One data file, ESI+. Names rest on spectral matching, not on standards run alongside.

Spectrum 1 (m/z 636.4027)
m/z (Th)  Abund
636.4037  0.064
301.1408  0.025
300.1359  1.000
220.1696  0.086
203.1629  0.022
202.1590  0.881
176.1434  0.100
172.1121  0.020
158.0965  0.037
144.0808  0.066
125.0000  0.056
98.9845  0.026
Ion C35H59NO7P+; neutral C35H58NO7P, RDBE 8; structure open. Energy setting: 27.5.
Annotated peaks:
125.0000 = C2H6O4P+
144.0808 = C10H10N+
176.1434 = C12H18N+
202.1590 = C14H20N+
220.1696 = C14H22NO+
300.1359 = C14H23NO4P+
636.4037 = precursor

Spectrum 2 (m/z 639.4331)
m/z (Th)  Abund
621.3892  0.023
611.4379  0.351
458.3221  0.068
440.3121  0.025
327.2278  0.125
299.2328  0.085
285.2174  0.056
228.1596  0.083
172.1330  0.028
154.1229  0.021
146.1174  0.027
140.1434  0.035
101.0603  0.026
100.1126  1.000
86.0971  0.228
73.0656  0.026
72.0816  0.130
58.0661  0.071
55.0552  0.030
C33H59N4O8+; most likely C33H58N4O8 as [M+H]+. No structure assigned. Estimated probability 0.99. Energy setting: 27.5.
Ranked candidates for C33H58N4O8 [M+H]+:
Sporidesmolide-I, CC(C)CC1N=C(O)C(C(C)C)N=C(O)C(C(C)C)OC(=O)C(CC(C)C)N(C)C(=O)C(C(C)C)N=C(O)C(C(C)C)OC1=O 30%
CC(C)CC1NC(=O)C(C(C)C)NC(=O)CC(C)COC(=O)C(CC(C)C)N(C)C(=O)C(C(C)C)NC(=O)C(C(C)C)OC1=O 15%
not listed 55%
Annotated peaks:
58.0661 = C3H8N+
72.0816 = C4H10N+
86.0971 = C5H12N+
100.1126 = C6H14N+
228.1596 = C12H22NO3+
285.2174 = C15H29N2O3+
299.2328 = C16H31N2O3+
327.2278 = C17H31N2O4+
458.3221 = C23H44N3O6+ (loss of C10H15NO2)
611.4379 = C32H59N4O7+ (loss of CO)

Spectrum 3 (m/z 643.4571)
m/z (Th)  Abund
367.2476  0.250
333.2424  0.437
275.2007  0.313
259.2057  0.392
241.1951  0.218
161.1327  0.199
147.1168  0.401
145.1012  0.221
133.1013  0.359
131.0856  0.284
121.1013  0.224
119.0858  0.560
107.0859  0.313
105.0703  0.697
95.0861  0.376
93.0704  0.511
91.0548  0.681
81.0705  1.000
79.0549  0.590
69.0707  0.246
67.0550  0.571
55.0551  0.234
Composition C39H63O7+; not identified further. Estimated probability 0.97. Energy setting: 27.5.
Annotated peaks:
55.0551 = C4H7+
67.0550 = C5H7+
69.0707 = C5H9+
79.0549 = C6H7+
81.0705 = C6H9+
91.0548 = C7H7+
93.0704 = C7H9+
95.0861 = C7H11+
105.0703 = C8H9+
107.0859 = C8H11+
119.0858 = C9H11+
121.1013 = C9H13+
131.0856 = C10H11+
133.1013 = C10H13+
145.1012 = C11H13+
147.1168 = C11H15+
161.1327 = C12H17+
241.1951 = C18H25+
259.2057 = C18H27O+
275.2007 = C18H27O2+
333.2424 = C21H33O3+
367.2476 = C21H35O5+

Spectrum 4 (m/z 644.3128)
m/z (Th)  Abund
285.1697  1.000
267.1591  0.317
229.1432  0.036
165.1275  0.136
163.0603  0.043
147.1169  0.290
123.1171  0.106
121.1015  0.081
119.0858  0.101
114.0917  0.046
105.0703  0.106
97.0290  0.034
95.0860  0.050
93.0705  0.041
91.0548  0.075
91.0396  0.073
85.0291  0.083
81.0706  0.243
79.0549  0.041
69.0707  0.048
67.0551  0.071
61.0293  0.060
C27H50NO16+; most likely C27H46O16 as [M+NH4]+. No structure assigned. Estimated probability 0.98. Energy setting: 27.5.
Annotated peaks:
61.0293 = C2H5O2+
67.0551 = C5H7+
69.0707 = C5H9+
79.0549 = C6H7+
81.0706 = C6H9+
85.0291 = C4H5O2+
91.0396 = C3H7O3+
91.0548 = C7H7+
93.0705 = C7H9+
95.0860 = C7H11+
105.0703 = C8H9+
119.0858 = C9H11+
121.1015 = C9H13+
123.1171 = C9H15+
147.1169 = C11H15+
163.0603 = C6H11O5+
165.1275 = C11H17O+
267.1591 = C15H23O4+
285.1697 = C15H25O5+

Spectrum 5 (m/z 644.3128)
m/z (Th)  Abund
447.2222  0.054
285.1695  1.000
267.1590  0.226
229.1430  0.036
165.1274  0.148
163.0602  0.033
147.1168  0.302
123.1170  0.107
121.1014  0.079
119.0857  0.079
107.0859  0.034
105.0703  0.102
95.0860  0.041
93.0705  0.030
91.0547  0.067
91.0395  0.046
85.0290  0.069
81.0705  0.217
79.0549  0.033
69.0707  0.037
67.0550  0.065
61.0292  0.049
C27H50NO16+; most likely C27H46O16 as [M+NH4]+. No structure assigned. Estimated probability 0.98. Energy setting: 27.5.
Annotated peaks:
61.0292 = C2H5O2+
67.0550 = C5H7+
81.0705 = C6H9+
85.0290 = C4H5O2+
91.0395 = C3H7O3+
91.0547 = C7H7+
95.0860 = C7H11+
105.0703 = C8H9+
119.0857 = C9H11+
121.1014 = C9H13+
123.1170 = C9H15+
147.1168 = C11H15+
165.1274 = C11H17O+
267.1590 = C15H23O4+
285.1695 = C15H25O5+
447.2222 = C21H35O10+ (loss of C6H15NO6)

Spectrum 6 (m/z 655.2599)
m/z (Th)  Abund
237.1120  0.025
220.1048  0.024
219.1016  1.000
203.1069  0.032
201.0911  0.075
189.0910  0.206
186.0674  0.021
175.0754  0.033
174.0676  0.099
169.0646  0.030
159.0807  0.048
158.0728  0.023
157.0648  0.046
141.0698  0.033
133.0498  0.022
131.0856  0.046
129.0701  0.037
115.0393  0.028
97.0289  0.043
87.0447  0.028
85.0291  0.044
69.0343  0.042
Composition C31H43O15+; not identified further. Likely class: Lignan glycosides. Estimated probability 0.99. Energy setting: 27.5.
Annotated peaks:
69.0343 = C4H5O+
85.0291 = C4H5O2+
97.0289 = C5H5O2+
131.0856 = C10H11+
157.0648 = C11H9O+
159.0807 = C11H11O+
189.0910 = C12H13O2+
201.0911 = C13H13O2+
219.1016 = C13H15O3+

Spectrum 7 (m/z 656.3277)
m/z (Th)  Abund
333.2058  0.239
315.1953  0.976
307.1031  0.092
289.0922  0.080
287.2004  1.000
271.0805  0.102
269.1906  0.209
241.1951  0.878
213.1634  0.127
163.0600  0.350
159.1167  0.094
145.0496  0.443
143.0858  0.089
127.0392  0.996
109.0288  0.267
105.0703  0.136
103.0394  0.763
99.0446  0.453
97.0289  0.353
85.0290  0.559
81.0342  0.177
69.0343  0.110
C32H50NO13+; most likely C32H46O13 as [M+NH4]+. No structure assigned. Estimated probability 0.99. Energy setting: 27.5.
Annotated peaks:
69.0343 = C4H5O+
81.0342 = C5H5O+
85.0290 = C4H5O2+
97.0289 = C5H5O2+
99.0446 = C5H7O2+
103.0394 = C4H7O3+
105.0703 = C8H9+
109.0288 = C6H5O2+
127.0392 = C6H7O3+
143.0858 = C11H11+
145.0496 = C6H9O4+
159.1167 = C12H15+
163.0600 = C6H11O5+
213.1634 = C16H21+
241.1951 = C18H25+
269.1906 = C19H25O+
287.2004 = C19H27O2+
289.0922 = C12H17O8+
307.1031 = C12H19O9+
315.1953 = C20H27O3+
333.2058 = C20H29O4+

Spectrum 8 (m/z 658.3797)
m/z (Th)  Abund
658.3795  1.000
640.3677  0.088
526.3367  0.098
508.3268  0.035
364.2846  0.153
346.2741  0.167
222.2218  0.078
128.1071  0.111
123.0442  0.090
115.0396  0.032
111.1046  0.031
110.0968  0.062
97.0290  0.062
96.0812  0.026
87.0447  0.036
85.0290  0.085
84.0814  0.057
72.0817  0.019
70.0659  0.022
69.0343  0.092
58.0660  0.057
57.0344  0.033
Precursor ion composition C33H56NO12+; no structure assigned. Energy setting: 27.5.
Annotated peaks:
57.0344 = C3H5O+
58.0660 = C3H8N+
69.0343 = C4H5O+
70.0659 = C4H8N+
72.0817 = C4H10N+
84.0814 = C5H10N+
85.0290 = C4H5O2+
87.0447 = C4H7O2+
96.0812 = C6H10N+
97.0290 = C5H5O2+
110.0968 = C7H12N+
115.0396 = C5H7O3+
123.0442 = C7H7O2+
128.1071 = C7H14NO+
222.2218 = C15H28N+
346.2741 = C22H36NO2+
364.2846 = C22H38NO3+
508.3268 = C28H46NO7+ (loss of C5H10O5)
526.3367 = C28H48NO8+ (loss of C5H8O4)
640.3677 = C33H54NO11+ (loss of H2O)
658.3795 = precursor

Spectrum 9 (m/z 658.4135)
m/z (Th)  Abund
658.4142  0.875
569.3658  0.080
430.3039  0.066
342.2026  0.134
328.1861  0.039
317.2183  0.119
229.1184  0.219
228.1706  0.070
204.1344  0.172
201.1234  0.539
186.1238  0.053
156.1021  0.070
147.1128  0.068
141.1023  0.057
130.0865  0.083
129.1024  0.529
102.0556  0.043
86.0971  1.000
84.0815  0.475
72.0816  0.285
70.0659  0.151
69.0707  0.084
C30H56N7O9+; most likely C30H55N7O9 as [M+H]+. No structure assigned. Likely class: Carboxylic acids and derivatives. Estimated probability 0.98. Energy setting: 27.5.
Annotated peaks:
69.0707 = C5H9+
70.0659 = C4H8N+
72.0816 = C4H10N+
84.0815 = C5H10N+
86.0971 = C5H12N+
102.0556 = C4H8NO2+
129.1024 = C6H13N2O+
130.0865 = C6H12NO2+
141.1023 = C7H13N2O+
147.1128 = C6H15N2O2+
156.1021 = C8H14NO2+
186.1238 = C8H16N3O2+
201.1234 = C9H17N2O3+
204.1344 = C8H18N3O3+
228.1706 = C11H22N3O2+
229.1184 = C10H17N2O4+
317.2183 = C14H29N4O4+
342.2026 = C16H28N3O5+
430.3039 = C20H40N5O5+
569.3658 = C27H49N6O7+ (loss of C3H7NO2)
658.4142 = precursor

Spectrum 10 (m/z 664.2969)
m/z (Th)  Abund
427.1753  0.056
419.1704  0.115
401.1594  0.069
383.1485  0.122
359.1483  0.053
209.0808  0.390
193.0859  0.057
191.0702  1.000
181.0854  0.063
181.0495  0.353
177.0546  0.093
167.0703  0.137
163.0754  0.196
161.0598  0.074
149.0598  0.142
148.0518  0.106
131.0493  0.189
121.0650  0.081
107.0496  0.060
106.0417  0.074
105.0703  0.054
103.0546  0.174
C33H46NO13+; most likely C33H42O13 as [M+NH4]+. No structure assigned. Estimated probability 0.91. Energy setting: 27.5.
Annotated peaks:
103.0546 = C8H7+
105.0703 = C8H9+
107.0496 = C7H7O+
121.0650 = C8H9O+
131.0493 = C9H7O+
148.0518 = C9H8O2+•
149.0598 = C9H9O2+
161.0598 = C10H9O2+
163.0754 = C10H11O2+
167.0703 = C9H11O3+
177.0546 = C10H9O3+
181.0495 = C9H9O4+
181.0854 = C10H13O3+
191.0702 = C11H11O3+
193.0859 = C11H13O3+
209.0808 = C11H13O4+
359.1483 = C20H23O6+
383.1485 = C22H23O6+
401.1594 = C22H25O7+
419.1704 = C22H27O8+
427.1753 = C24H27O7+

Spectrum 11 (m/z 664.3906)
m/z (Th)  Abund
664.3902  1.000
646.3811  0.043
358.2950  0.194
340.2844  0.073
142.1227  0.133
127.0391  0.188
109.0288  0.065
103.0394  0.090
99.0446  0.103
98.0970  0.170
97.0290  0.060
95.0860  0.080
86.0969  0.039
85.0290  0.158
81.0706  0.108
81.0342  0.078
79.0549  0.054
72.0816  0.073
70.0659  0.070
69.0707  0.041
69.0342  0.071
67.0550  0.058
Composition C32H58NO13+; not identified further. Estimated probability 0.91. Energy setting: 27.5.
Annotated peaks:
67.0550 = C5H7+
69.0342 = C4H5O+
69.0707 = C5H9+
70.0659 = C4H8N+
72.0816 = C4H10N+
79.0549 = C6H7+
81.0342 = C5H5O+
81.0706 = C6H9+
85.0290 = C4H5O2+
86.0969 = C5H12N+
95.0860 = C7H11+
97.0290 = C5H5O2+
98.0970 = C6H12N+
99.0446 = C5H7O2+
103.0394 = C4H7O3+
109.0288 = C6H5O2+
127.0391 = C6H7O3+
142.1227 = C8H16NO+
340.2844 = C20H38NO3+
358.2950 = C20H40NO4+
646.3811 = C32H56NO12+ (loss of H2O)
664.3902 = precursor

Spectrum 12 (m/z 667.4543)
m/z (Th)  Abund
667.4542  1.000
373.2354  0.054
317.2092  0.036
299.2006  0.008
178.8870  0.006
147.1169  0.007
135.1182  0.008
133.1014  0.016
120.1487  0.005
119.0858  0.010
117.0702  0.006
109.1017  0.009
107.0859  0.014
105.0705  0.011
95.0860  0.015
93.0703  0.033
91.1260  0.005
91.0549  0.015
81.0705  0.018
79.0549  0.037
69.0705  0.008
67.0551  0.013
C39H64NaO7+; most likely C39H64O7 as [M+Na]+. No structure assigned. Estimated probability 0.97. Energy setting: 27.5.
Ranked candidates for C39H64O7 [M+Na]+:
DG(9D3/9D3/0:0), CCCc1oc(CCCCCCCCC(=O)OCC(CO)OC(=O)CCCCCCCCc2oc(CCC)c(C)c2C)c(C)c1C 41%
CCCCCCc1ccc(CCCCCCCC(=O)OCC(O)COC(=O)CCCCCCCc2ccc(CCCCCC)o2)o1 7%
CCCc1oc(CCCCCCCCC(=O)OCC(O)COC(=O)CCCCCCCCc2oc(CCC)c(C)c2C)c(C)c1C (in silico) 4%
not listed 48%
Annotated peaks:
67.0551 = C5H7+
69.0705 = C5H9+
79.0549 = C6H7+
81.0705 = C6H9+
91.0549 = C7H7+
93.0703 = C7H9+
95.0860 = C7H11+
105.0705 = C8H9+
107.0859 = C8H11+
109.1017 = C8H13+
117.0702 = C9H9+
119.0858 = C9H11+
133.1014 = C10H13+
147.1169 = C11H15+
299.2006 = C20H27O2+
317.2092 = C18H30NaO3+
373.2354 = C21H34NaO4+
667.4542 = precursor

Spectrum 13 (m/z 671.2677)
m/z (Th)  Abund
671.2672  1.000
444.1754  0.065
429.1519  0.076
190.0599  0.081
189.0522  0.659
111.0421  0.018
C33H44NaO13+; most likely C33H44O13 as [M+Na]+. No structure assigned. Estimated probability 0.94. Energy setting: 27.5.
Annotated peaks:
189.0522 = C9H10NaO3+
190.0599 = C9H11NaO3+•
429.1519 = C21H26NaO8+
671.2672 = precursor

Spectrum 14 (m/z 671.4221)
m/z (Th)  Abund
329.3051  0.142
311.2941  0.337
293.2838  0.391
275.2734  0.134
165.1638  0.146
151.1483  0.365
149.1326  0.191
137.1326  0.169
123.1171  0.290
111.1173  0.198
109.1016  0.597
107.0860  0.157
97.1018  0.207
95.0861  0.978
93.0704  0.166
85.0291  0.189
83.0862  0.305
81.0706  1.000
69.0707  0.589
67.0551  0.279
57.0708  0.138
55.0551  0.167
Composition C32H63O14+; not identified further. Estimated probability 0.96. Energy setting: 27.5.
Annotated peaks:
55.0551 = C4H7+
57.0708 = C4H9+
67.0551 = C5H7+
69.0707 = C5H9+
81.0706 = C6H9+
83.0862 = C6H11+
85.0291 = C4H5O2+
93.0704 = C7H9+
95.0861 = C7H11+
97.1018 = C7H13+
107.0860 = C8H11+
109.1016 = C8H13+
111.1173 = C8H15+
123.1171 = C9H15+
137.1326 = C10H17+
149.1326 = C11H17+
151.1483 = C11H19+
165.1638 = C12H21+
275.2734 = C20H35+
293.2838 = C20H37O+
311.2941 = C20H39O2+
329.3051 = C20H41O3+

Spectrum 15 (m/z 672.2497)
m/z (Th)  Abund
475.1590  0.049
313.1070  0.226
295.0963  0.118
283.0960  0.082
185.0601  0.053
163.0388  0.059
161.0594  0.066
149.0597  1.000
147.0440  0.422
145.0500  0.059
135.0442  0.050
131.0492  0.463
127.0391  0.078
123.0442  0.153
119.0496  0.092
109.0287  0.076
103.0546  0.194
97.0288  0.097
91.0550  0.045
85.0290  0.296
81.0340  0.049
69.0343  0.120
C30H42NO16+; most likely C30H38O16 as [M+NH4]+. No structure assigned. Estimated probability 0.99. Energy setting: 27.5.
Annotated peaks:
69.0343 = C4H5O+
81.0340 = C5H5O+
85.0290 = C4H5O2+
91.0550 = C7H7+
97.0288 = C5H5O2+
103.0546 = C8H7+
109.0287 = C6H5O2+
119.0496 = C8H7O+
123.0442 = C7H7O2+
127.0391 = C6H7O3+
131.0492 = C9H7O+
135.0442 = C8H7O2+
145.0500 = C6H9O4+
147.0440 = C9H7O2+
149.0597 = C9H9O2+
161.0594 = C10H9O2+
163.0388 = C9H7O3+
185.0601 = C12H9O2+
283.0960 = C17H15O4+
295.0963 = C18H15O4+
313.1070 = C18H17O5+
475.1590 = C24H27O10+ (loss of C6H15NO6)

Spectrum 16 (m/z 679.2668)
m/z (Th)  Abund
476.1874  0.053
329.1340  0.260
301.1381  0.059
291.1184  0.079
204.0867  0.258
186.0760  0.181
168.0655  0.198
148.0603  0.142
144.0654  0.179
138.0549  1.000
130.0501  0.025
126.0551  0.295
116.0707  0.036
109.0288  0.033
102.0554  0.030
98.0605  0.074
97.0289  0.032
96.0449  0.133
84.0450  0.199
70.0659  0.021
Neutral formula C27H42N4O16 ([M+H]+); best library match (NAG)(anNAM)-Ae, SMILES CC(=O)NC1C(OC2C3COC(O3)C(NC(C)=O)C2OC(C)C(=O)NC(C)C(=O)NC(CCC(=O)O)C(=O)O)OC(CO)C(O)C1O. A positional isomer or stereoisomer could give the same spectrum. Compound class: Carboxylic acids and derivatives. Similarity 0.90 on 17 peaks. Energy setting: 27.5.
Annotated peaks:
84.0450 = C4H6NO+
96.0449 = C5H6NO+
98.0605 = C5H8NO+
102.0554 = C4H8NO2+
116.0707 = C5H10NO2+
126.0551 = C6H8NO2+
130.0501 = C5H8NO3+
138.0549 = C7H8NO2+
144.0654 = C6H10NO3+
148.0603 = C5H10NO4+ from *NC(CCC(=O)O)C(=O)O
168.0655 = C8H10NO3+
186.0760 = C8H12NO4+
204.0867 = C8H14NO5+ HexNAc oxonium
291.1184 = C11H19N2O7+ from *OC(C)C(=O)NC(C)C(=O)NC(CCC(=O)O)C(=O)O

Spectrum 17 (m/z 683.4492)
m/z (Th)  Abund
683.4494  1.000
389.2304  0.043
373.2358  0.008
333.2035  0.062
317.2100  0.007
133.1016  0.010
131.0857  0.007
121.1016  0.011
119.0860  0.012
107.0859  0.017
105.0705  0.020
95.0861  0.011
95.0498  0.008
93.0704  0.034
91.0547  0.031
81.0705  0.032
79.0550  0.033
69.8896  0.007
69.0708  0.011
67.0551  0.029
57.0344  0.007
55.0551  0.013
C39H64NaO8+; most likely C39H64O8 as [M+Na]+. No structure assigned. Estimated probability 0.93. Energy setting: 27.5.
Annotated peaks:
55.0551 = C4H7+
57.0344 = C3H5O+
67.0551 = C5H7+
69.0708 = C5H9+
79.0550 = C6H7+
81.0705 = C6H9+
91.0547 = C7H7+
93.0704 = C7H9+
95.0498 = C6H7O+
95.0861 = C7H11+
105.0705 = C8H9+
107.0859 = C8H11+
119.0860 = C9H11+
121.1016 = C9H13+
131.0857 = C10H11+
133.1016 = C10H13+
317.2100 = C18H30NaO3+
333.2035 = C18H30NaO4+
373.2358 = C21H34NaO4+
389.2304 = C21H34NaO5+
683.4494 = precursor

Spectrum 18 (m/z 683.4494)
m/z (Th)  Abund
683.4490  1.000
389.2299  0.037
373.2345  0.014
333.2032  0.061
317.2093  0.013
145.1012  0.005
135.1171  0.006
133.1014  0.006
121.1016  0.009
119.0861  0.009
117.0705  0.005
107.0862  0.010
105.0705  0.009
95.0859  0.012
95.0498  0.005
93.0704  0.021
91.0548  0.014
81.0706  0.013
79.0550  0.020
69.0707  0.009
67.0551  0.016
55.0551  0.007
C39H64NaO8+; most likely C39H64O8 as [M+Na]+. No structure assigned. Estimated probability 0.93. Energy setting: 27.5.
Annotated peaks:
55.0551 = C4H7+
67.0551 = C5H7+
69.0707 = C5H9+
79.0550 = C6H7+
81.0706 = C6H9+
91.0548 = C7H7+
93.0704 = C7H9+
95.0498 = C6H7O+
95.0859 = C7H11+
105.0705 = C8H9+
107.0862 = C8H11+
117.0705 = C9H9+
119.0861 = C9H11+
121.1016 = C9H13+
133.1014 = C10H13+
135.1171 = C10H15+
145.1012 = C11H13+
317.2093 = C18H30NaO3+
333.2032 = C18H30NaO4+
373.2345 = C21H34NaO4+
389.2299 = C21H34NaO5+
683.4490 = precursor

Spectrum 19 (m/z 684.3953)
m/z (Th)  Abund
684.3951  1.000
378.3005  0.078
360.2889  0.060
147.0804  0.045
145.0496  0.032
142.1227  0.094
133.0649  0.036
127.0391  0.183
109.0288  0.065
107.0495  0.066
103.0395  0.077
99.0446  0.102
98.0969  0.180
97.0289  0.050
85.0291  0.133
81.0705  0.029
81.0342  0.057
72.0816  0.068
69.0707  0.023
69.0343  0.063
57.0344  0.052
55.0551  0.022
Composition C35H58NO12+; not identified further. Estimated probability 0.91. Energy setting: 27.5.
Annotated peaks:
55.0551 = C4H7+
57.0344 = C3H5O+
69.0343 = C4H5O+
69.0707 = C5H9+
72.0816 = C4H10N+
81.0342 = C5H5O+
81.0705 = C6H9+
85.0291 = C4H5O2+
97.0289 = C5H5O2+
98.0969 = C6H12N+
99.0446 = C5H7O2+
103.0395 = C4H7O3+
107.0495 = C7H7O+
109.0288 = C6H5O2+
127.0391 = C6H7O3+
133.0649 = C9H9O+
142.1227 = C8H16NO+
145.0496 = C6H9O4+
147.0804 = C10H11O+
360.2889 = C23H38NO2+
378.3005 = C23H40NO3+
684.3951 = precursor

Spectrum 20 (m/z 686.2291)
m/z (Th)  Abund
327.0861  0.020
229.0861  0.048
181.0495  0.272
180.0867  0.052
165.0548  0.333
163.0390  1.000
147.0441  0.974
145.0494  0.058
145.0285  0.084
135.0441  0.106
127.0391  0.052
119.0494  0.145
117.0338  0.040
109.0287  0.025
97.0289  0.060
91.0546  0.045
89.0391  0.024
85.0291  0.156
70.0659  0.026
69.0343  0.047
C30H40NO17+; most likely C30H36O17 as [M+NH4]+. No structure assigned. Estimated probability 0.99. Energy setting: 27.5.
Annotated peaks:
69.0343 = C4H5O+
85.0291 = C4H5O2+
91.0546 = C7H7+
97.0289 = C5H5O2+
117.0338 = C8H5O+
119.0494 = C8H7O+
127.0391 = C6H7O3+
135.0441 = C8H7O2+
145.0285 = C9H5O2+
145.0494 = C6H9O4+
147.0441 = C9H7O2+
163.0390 = C9H7O3+
165.0548 = C9H9O3+
180.0867 = C6H14NO5+
181.0495 = C9H9O4+
229.0861 = C14H13O3+

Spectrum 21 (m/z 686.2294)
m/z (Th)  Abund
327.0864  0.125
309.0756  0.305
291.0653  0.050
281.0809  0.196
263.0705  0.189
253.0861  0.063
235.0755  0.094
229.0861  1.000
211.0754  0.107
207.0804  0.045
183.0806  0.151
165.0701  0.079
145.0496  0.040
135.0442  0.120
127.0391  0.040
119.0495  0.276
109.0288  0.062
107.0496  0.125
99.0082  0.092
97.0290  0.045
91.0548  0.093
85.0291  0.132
C30H40NO17+; most likely C30H36O17 as [M+NH4]+. No structure assigned. Likely class: Stilbenes. Estimated probability 0.99. Energy setting: 27.5.
Annotated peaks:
85.0291 = C4H5O2+
91.0548 = C7H7+
97.0290 = C5H5O2+
99.0082 = C4H3O3+
107.0496 = C7H7O+
109.0288 = C6H5O2+
119.0495 = C8H7O+
127.0391 = C6H7O3+
135.0442 = C8H7O2+
145.0496 = C6H9O4+
165.0701 = C13H9+
183.0806 = C13H11O+
207.0804 = C15H11O+
211.0754 = C14H11O2+
229.0861 = C14H13O3+
235.0755 = C16H11O2+
253.0861 = C16H13O3+
263.0705 = C17H11O3+
281.0809 = C17H13O4+
291.0653 = C18H11O4+
309.0756 = C18H13O5+
327.0864 = C18H15O6+

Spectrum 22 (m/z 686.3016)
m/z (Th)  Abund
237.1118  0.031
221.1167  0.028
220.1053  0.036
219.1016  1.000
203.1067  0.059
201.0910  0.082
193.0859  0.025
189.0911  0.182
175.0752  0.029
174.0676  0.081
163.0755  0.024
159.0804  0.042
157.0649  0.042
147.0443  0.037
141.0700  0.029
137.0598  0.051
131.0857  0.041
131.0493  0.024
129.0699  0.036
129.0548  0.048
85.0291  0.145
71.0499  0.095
C32H48NO15+; most likely C32H44O15 as [M+NH4]+. No structure assigned. Likely class: Lignan glycosides. Estimated probability 0.99. Energy setting: 27.5.
Ranked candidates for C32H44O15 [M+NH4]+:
COc1cc(C2c3cc(O)c(OC)cc3CC(CO)C2COC2OC(COC3OC(C)C(O)C(O)C3O)C(O)C(O)C2O)ccc1O 21%
COc1cc(C2c3cc(O)c(OC)cc3CC(COC3OC(COC4OC(C)C(O)C(O)C4O)C(O)C(O)C3O)C2CO)ccc1O 8%
COc1cc(C2c3cc(O)c(OC)cc3CC(CO)C2COC2OC(CO)C(O)C(O)C2OC2OC(C)C(O)C(O)C2O)ccc1O (in silico) 7%
not listed 64%
Annotated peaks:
71.0499 = C4H7O+
85.0291 = C4H5O2+
129.0548 = C6H9O3+
131.0857 = C10H11+
137.0598 = C8H9O2+
157.0649 = C11H9O+
159.0804 = C11H11O+
189.0911 = C12H13O2+
201.0910 = C13H13O2+
203.1067 = C13H15O2+
219.1016 = C13H15O3+

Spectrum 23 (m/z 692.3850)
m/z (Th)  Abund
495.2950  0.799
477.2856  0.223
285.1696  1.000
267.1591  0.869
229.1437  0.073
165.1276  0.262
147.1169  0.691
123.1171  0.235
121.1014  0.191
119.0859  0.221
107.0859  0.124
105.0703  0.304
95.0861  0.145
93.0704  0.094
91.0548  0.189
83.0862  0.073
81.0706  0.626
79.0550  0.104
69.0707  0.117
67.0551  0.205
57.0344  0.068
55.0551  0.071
C33H58NO14+; most likely C33H54O14 as [M+NH4]+. No structure assigned. Estimated probability 0.98. Energy setting: 27.5.
Annotated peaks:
55.0551 = C4H7+
57.0344 = C3H5O+
67.0551 = C5H7+
69.0707 = C5H9+
79.0550 = C6H7+
81.0706 = C6H9+
83.0862 = C6H11+
91.0548 = C7H7+
93.0704 = C7H9+
95.0861 = C7H11+
105.0703 = C8H9+
107.0859 = C8H11+
119.0859 = C9H11+
121.1014 = C9H13+
123.1171 = C9H15+
147.1169 = C11H15+
165.1276 = C11H17O+
229.1437 = C12H21O4+
267.1591 = C15H23O4+
285.1696 = C15H25O5+
495.2950 = C27H43O8+ (loss of C6H15NO6)

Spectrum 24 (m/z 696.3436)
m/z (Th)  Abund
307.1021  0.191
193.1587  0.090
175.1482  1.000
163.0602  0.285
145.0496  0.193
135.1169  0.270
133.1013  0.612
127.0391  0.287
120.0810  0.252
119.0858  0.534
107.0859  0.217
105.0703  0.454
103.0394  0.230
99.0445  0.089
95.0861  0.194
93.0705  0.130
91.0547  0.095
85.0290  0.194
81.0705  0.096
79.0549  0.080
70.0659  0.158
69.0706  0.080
Composition C31H54NO16+; not identified further. Estimated probability 0.99. Energy setting: 27.5.
Annotated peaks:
69.0706 = C5H9+
79.0549 = C6H7+
81.0705 = C6H9+
85.0290 = C4H5O2+
91.0547 = C7H7+
93.0705 = C7H9+
95.0861 = C7H11+
99.0445 = C5H7O2+
103.0394 = C4H7O3+
105.0703 = C8H9+
107.0859 = C8H11+
119.0858 = C9H11+
127.0391 = C6H7O3+
133.1013 = C10H13+
135.1169 = C10H15+
145.0496 = C6H9O4+
163.0602 = C6H11O5+
175.1482 = C13H19+
193.1587 = C13H21O+
307.1021 = C12H19O9+

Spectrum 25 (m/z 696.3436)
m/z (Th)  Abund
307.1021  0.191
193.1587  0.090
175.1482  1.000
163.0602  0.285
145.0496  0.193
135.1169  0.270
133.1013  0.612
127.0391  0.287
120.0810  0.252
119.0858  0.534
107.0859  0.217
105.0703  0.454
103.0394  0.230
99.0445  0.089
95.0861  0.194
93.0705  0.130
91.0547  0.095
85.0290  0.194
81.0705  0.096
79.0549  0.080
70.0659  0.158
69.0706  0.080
Composition C31H54NO16+; not identified further. Estimated probability 0.99. Energy setting: 27.5.
Annotated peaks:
69.0706 = C5H9+
79.0549 = C6H7+
81.0705 = C6H9+
85.0290 = C4H5O2+
91.0547 = C7H7+
93.0705 = C7H9+
95.0861 = C7H11+
99.0445 = C5H7O2+
103.0394 = C4H7O3+
105.0703 = C8H9+
107.0859 = C8H11+
119.0858 = C9H11+
127.0391 = C6H7O3+
133.1013 = C10H13+
135.1169 = C10H15+
145.0496 = C6H9O4+
163.0602 = C6H11O5+
175.1482 = C13H19+
193.1587 = C13H21O+
307.1021 = C12H19O9+

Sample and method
Study organism: Pinellia ternata
MS platform: Q Exactive
Project: Reference metabolome of Pinellia ternata, several tissues, redundant spectra removed
